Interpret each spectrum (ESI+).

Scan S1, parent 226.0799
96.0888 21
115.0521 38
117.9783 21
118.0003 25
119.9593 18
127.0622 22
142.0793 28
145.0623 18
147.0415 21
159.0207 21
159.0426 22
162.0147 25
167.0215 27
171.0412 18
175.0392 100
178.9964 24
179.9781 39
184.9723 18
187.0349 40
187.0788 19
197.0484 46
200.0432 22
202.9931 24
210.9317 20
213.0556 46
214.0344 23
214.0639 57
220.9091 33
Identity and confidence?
No annotation. Observed at 564 s.

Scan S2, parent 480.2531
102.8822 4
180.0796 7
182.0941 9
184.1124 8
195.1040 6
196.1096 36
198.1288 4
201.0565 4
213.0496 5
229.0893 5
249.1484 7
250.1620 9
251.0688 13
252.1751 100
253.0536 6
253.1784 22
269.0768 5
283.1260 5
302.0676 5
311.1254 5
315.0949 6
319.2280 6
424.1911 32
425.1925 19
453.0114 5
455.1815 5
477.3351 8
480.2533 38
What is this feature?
Unassigned. Observed at 577 s.

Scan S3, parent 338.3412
81.0697 2 C6H9+
83.0846 4 C6H11+
85.1011 1 C6H13+
95.0837 2 C7H11+
97.1006 3 C7H13+
100.0738 1 C5H10NO+
109.1001 1 C8H13+
111.1163 2 C8H15+
114.0908 2 C6H12NO+
123.1152 1 C9H15+
125.0955 1 C8H13O+
128.1074 2 C7H14NO+
135.1162 2 C10H15+
142.1205 1 C8H16NO+
149.1314 2 C11H17+
156.1386 1 C9H18NO+
170.1530 1 C10H20NO+
184.1683 1 C11H22NO+
198.1843 1 C12H24NO+
212.2030 1
226.2163 1 C14H28NO+
254.2491 1
268.2654 1
282.2769 1 C18H36NO+ loss of C4H8
303.3009 3
321.3139 11 C22H41O+ loss of NH3
322.3152 2
338.3412 100 C22H44NO+ precursor
Which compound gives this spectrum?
Lipid FA 22:1 amide (C22H43NO, [M+H]+), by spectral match. (fatty acid amide). Observed at 682 s.

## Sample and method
Source: Citrus sinensis
Acquired on: maXis 4G
Preparation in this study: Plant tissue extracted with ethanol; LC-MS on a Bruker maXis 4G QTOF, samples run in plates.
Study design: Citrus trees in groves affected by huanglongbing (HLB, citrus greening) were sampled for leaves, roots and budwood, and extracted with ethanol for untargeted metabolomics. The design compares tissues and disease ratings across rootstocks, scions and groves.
Sample: strain: Valencia; health: Sick; genotype: rootstock: Swingle; hlb disease rating: 5; material: Roots
Project: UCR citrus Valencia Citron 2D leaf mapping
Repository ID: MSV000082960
